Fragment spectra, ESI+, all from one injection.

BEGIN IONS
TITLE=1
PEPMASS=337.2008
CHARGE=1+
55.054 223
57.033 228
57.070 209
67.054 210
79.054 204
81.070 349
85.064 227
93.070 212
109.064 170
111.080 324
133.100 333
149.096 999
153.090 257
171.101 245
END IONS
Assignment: C19H29O5+; most likely C19H28O5 as [M+H]+. No structure assigned. Confidence 0.92. It comes off at 8.4 min.
Peak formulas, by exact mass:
171.101 C9H15O3+
153.090 C9H13O2+
149.096 C10H13O+
133.100 C10H13+
111.080 C7H11O+
109.064 C7H9O+
93.070 C7H9+
85.064 C5H9O+
81.070 C6H9+
79.054 C6H7+
67.054 C5H7+
57.070 C4H9+
57.033 C3H5O+
55.054 C4H7+

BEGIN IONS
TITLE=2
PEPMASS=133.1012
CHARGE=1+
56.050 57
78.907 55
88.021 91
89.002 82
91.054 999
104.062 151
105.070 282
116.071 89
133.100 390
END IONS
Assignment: The ion is C10H13+. Possibly formed in the source. Confidence 0.99. It comes off at 8.4 min.
Peak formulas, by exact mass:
133.100 C10H13+ (precursor)
105.070 C8H9+ loss of C2H4
104.062 C8H8+•
91.054 C7H7+ loss of C3H6

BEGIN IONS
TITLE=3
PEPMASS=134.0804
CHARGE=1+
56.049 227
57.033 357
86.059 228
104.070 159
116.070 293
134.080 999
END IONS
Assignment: C5H12NO3+; most likely C5H11NO3 as [M+H]+. No structure assigned. Confidence 0.94. It comes off at 8.5 min.
Peak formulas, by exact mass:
134.080 C5H12NO3+ (precursor)
116.070 C5H10NO2+ loss of H2O
104.070 C4H10NO2+ loss of CH2O
86.059 C4H8NO+ loss of CH4O2
57.033 C3H5O+ loss of C2H7NO2
56.049 C3H6N+ loss of C2H6O3
Candidates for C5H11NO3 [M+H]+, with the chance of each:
[4-(hydroxymethyl)-1,3-oxazolidin-4-yl]methanol, OCC1(CO)COCN1, p=0.30
6-amino-1,3-dioxepan-5-ol, NC1COCOCC1O, p=0.05
not listed, p=0.65

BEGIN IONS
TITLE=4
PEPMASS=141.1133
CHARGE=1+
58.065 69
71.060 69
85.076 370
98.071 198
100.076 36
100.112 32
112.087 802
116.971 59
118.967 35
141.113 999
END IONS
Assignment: [M+H]+, C6H12N4, C1N2CN3CN1CN(C2)C3, Methenamine [level 2]. (Triazinanes). It comes off at 8.5 min.
Peak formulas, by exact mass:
141.113 C6H13N4+ (precursor)
112.087 C5H10N3+ loss of CH3N
98.071 C4H8N3+ loss of C2H5N
85.076 C4H9N2+ loss of C2H4N2
71.060 C3H7N2+ loss of C3H6N2
58.065 C3H8N+ loss of C3H5N3

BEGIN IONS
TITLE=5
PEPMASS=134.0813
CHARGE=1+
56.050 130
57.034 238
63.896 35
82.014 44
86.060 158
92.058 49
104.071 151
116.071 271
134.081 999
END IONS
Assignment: C5H12NO3+; most likely C5H11NO3 as [M+H]+. No structure assigned. Confidence 0.93. It comes off at 8.4 min.
Peak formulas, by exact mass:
134.081 C5H12NO3+ (precursor)
116.071 C5H10NO2+ loss of H2O
104.071 C4H10NO2+ loss of CH2O
86.060 C4H8NO+ loss of CH4O2
57.034 C3H5O+ loss of C2H7NO2
56.050 C3H6N+ loss of C2H6O3
Candidates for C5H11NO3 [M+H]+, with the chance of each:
[4-(hydroxymethyl)-1,3-oxazolidin-4-yl]methanol, OCC1(CO)COCN1, p=0.30
6-amino-1,3-dioxepan-5-ol, NC1COCOCC1O, p=0.05
not listed, p=0.65

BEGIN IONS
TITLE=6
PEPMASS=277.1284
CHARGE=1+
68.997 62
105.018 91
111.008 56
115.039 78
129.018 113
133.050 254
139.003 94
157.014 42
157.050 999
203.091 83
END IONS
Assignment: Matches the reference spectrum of Triethyl citrate. Formula C12H20O7, ion [M+H]+, structure CCOC(=O)CC(O)(CC(=O)OCC)C(=O)OCC. Compound class: Organic acids and derivatives > Carboxylic acids and derivatives. It comes off at 8.6 min.
Peak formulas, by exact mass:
203.091 C9H15O5+ loss of C3H6O2
157.050 C7H9O4+
133.050 C5H9O4+
129.018 C5H5O4+
115.039 C5H7O3+
111.008 C5H3O3+
105.018 C3H5O4+
68.997 C3HO2+

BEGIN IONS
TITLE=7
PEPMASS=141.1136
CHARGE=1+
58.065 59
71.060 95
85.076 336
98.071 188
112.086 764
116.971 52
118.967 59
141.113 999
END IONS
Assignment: C6H12N4, seen as [M+H]+. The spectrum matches Methenamine, C1N2CN3CN1CN(C2)C3 (MSI level 2). (Organoheterocyclic compounds / Triazinanes). It comes off at 8.4 min.
Peak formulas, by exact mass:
141.113 C6H13N4+ (precursor)
112.086 C5H10N3+ loss of CH3N
98.071 C4H8N3+ loss of C2H5N
85.076 C4H9N2+ loss of C2H4N2
71.060 C3H7N2+ loss of C3H6N2
58.065 C3H8N+ loss of C3H5N3

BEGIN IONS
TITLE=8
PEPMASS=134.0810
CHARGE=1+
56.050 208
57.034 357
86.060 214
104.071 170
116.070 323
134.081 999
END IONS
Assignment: C5H12NO3+; most likely C5H11NO3 as [M+H]+. No structure assigned. Confidence 0.94. It comes off at 8.5 min.
Peak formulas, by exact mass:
134.081 C5H12NO3+ (precursor)
116.070 C5H10NO2+ loss of H2O
104.071 C4H10NO2+ loss of CH2O
86.060 C4H8NO+ loss of CH4O2
57.034 C3H5O+ loss of C2H7NO2
56.050 C3H6N+ loss of C2H6O3
Candidates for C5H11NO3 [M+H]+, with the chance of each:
[4-(hydroxymethyl)-1,3-oxazolidin-4-yl]methanol, OCC1(CO)COCN1, p=0.30
6-amino-1,3-dioxepan-5-ol, NC1COCOCC1O, p=0.05
not listed, p=0.65

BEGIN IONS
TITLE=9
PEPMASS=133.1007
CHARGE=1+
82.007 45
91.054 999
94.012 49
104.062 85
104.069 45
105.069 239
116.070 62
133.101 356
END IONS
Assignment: The ion is C10H13+. Possibly formed in the source. Confidence 0.92. It comes off at 8.5 min.
Peak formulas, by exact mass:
133.101 C10H13+ (precursor)
105.069 C8H9+ loss of C2H4
91.054 C7H7+ loss of C3H6

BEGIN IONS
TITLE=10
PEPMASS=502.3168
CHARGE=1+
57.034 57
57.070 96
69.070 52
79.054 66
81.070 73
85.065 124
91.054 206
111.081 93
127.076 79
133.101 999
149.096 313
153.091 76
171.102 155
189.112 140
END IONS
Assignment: C29H40O6, [M+NH4]+: CCCc1ccc(C2OC(C(O)CO)C3OC(c4ccc(CCC)cc4)OC(CCC)C3O2)cc1 or an isomer (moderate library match). Compound class: Benzenoids > Benzene and substituted derivatives. It comes off at 8.6 min.
Peak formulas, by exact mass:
189.112 C9H17O4+
171.102 C9H15O3+
153.091 C9H13O2+
149.096 C10H13O+
133.101 C10H13+
91.054 C7H7+
85.065 C5H9O+
79.054 C6H7+

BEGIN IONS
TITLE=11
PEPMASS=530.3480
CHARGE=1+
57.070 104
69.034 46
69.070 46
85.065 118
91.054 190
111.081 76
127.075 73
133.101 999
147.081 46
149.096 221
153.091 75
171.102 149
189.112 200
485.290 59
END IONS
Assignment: C31H48NO6+; most likely C31H44O6 as [M+NH4]+. No structure assigned. Class: Benzene and substituted derivatives. Confidence 0.90. It comes off at 8.6 min.
Peak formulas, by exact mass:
485.290 C29H41O6+ loss of C2H7N
189.112 C9H17O4+
171.102 C9H15O3+
153.091 C9H13O2+
149.096 C10H13O+
147.081 C10H11O+
133.101 C10H13+
127.075 C7H11O2+
111.081 C7H11O+
91.054 C7H7+
85.065 C5H9O+
69.070 C5H9+
69.034 C4H5O+
57.070 C4H9+

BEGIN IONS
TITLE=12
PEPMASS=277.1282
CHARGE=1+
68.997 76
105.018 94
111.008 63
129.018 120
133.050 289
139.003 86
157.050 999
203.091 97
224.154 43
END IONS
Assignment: Neutral formula C12H20O7 ([M+H]+); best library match Triethyl citrate, SMILES CCOC(=O)CC(O)(CC(=O)OCC)C(=O)OCC. (Carboxylic acids and derivatives). It comes off at 8.4 min.
Peak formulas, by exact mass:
203.091 C9H15O5+ loss of C3H6O2
157.050 C7H9O4+
133.050 C5H9O4+
129.018 C5H5O4+
111.008 C5H3O3+
105.018 C3H5O4+
68.997 C3HO2+

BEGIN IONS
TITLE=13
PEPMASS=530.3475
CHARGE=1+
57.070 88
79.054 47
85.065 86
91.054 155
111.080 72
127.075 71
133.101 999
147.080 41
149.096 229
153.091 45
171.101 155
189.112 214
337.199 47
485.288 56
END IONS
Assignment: C31H48NO6+; most likely C31H44O6 as [M+NH4]+. No structure assigned. Class: Benzene and substituted derivatives. Confidence 0.90. It comes off at 8.5 min.
Peak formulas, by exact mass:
485.288 C29H41O6+ loss of C2H7N
189.112 C9H17O4+
171.101 C9H15O3+
153.091 C9H13O2+
149.096 C10H13O+
147.080 C10H11O+
133.101 C10H13+
127.075 C7H11O2+
111.080 C7H11O+
91.054 C7H7+
85.065 C5H9O+
79.054 C6H7+
57.070 C4H9+

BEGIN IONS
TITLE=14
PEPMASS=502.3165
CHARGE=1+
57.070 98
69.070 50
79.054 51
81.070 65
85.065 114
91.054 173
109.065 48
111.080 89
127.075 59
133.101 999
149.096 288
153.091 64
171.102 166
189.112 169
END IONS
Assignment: Level 3: C29H40O6 | [M+NH4]+ | CCCc1ccc(C2OC(C(O)CO)C3OC(c4ccc(CCC)cc4)OC(CCC)C3O2)cc1 or isomer. Belongs to Benzenoids / Benzene and substituted derivatives. It comes off at 8.4 min.
Peak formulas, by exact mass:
189.112 C9H17O4+
171.102 C9H15O3+
153.091 C9H13O2+
149.096 C10H13O+
133.101 C10H13+
109.065 C7H9O+
91.054 C7H7+
85.065 C5H9O+
79.054 C6H7+

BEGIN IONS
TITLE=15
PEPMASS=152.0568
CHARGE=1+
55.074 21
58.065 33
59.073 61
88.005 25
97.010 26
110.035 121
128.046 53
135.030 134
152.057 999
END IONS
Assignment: The ion is C5H6N5O+. Class: Imidazopyrimidines. Confidence 1.00. It comes off at 8.4 min.
Peak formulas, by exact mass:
152.057 C5H6N5O+ (precursor)
135.030 C5H3N4O+ loss of NH3
110.035 C4H4N3O+ loss of CH2N2

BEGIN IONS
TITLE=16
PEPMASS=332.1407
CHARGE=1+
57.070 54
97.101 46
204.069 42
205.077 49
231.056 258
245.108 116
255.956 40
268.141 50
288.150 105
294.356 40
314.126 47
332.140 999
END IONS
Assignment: C17H19FN3O3+; most likely C17H18FN3O3 as [M+H]+. No structure assigned. Confidence 0.85. It comes off at 8.6 min.
Peak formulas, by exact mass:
332.140 C17H19FN3O3+ (precursor)
288.150 C16H19FN3O+ loss of CO2
231.056 C12H8FN2O2+
97.101 C7H13+
57.070 C4H9+

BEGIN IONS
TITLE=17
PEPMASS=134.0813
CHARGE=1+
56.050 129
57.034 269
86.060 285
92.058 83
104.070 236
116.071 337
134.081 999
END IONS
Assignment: C5H12NO3+; most likely C5H11NO3 as [M+H]+. No structure assigned. Confidence 0.94. It comes off at 8.6 min.
Peak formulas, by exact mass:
134.081 C5H12NO3+ (precursor)
116.071 C5H10NO2+ loss of H2O
104.070 C4H10NO2+ loss of CH2O
86.060 C4H8NO+ loss of CH4O2
57.034 C3H5O+ loss of C2H7NO2
56.050 C3H6N+ loss of C2H6O3
Candidates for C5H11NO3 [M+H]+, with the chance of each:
[4-(hydroxymethyl)-1,3-oxazolidin-4-yl]methanol, OCC1(CO)COCN1, p=0.30
6-amino-1,3-dioxepan-5-ol, NC1COCOCC1O, p=0.05
not listed, p=0.65

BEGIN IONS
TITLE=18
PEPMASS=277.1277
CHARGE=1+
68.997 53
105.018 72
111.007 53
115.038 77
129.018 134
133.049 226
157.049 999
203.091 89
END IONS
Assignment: Level 2: Triethyl citrate | C12H20O7 | [M+H]+ | O(CC)C(=O)CC(O)(CC(=O)OCC)C(=O)OCC. (Organic acids and derivatives / Carboxylic acids and derivatives). It comes off at 8.5 min.
Peak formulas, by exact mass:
203.091 C9H15O5+ loss of C3H6O2
157.049 C7H9O4+
133.049 C5H9O4+
129.018 C5H5O4+
115.038 C5H7O3+
111.007 C5H3O3+
105.018 C3H5O4+
68.997 C3HO2+

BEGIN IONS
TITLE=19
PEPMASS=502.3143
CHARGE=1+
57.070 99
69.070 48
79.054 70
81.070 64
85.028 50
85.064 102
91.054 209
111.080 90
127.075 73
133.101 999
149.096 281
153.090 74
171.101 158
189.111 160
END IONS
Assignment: Level 3: C29H40O6 | [M+NH4]+ | CCCc1ccc(C2OC(C(O)CO)C3OC(c4ccc(CCC)cc4)OC(CCC)C3O2)cc1 or isomer. Compound class: Benzenoids > Benzene and substituted derivatives. It comes off at 8.5 min.
Peak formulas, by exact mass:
189.111 C9H17O4+
171.101 C9H15O3+
153.090 C9H13O2+
149.096 C10H13O+
133.101 C10H13+
91.054 C7H7+
85.064 C5H9O+
79.054 C6H7+

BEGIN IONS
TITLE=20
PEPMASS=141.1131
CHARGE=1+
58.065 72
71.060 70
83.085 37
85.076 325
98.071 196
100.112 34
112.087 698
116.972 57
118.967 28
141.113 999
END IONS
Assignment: [M+H]+, C6H12N4, N12CN3CN(C1)CN(C2)C3, Methenamine [level 2]. Class: Organoheterocyclic compounds / Triazinanes. It comes off at 8.6 min.
Peak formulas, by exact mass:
141.113 C6H13N4+ (precursor)
112.087 C5H10N3+ loss of CH3N
98.071 C4H8N3+ loss of C2H5N
85.076 C4H9N2+ loss of C2H4N2
71.060 C3H7N2+ loss of C3H6N2
58.065 C3H8N+ loss of C3H5N3

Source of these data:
Source: Mus musculus
Mass spectrometer: Q Exactive
Method: Q Exactive
Strain: C57BL/6J
Material: feces
Data set: Hyperglycemic Gut Antibiotic Resilience
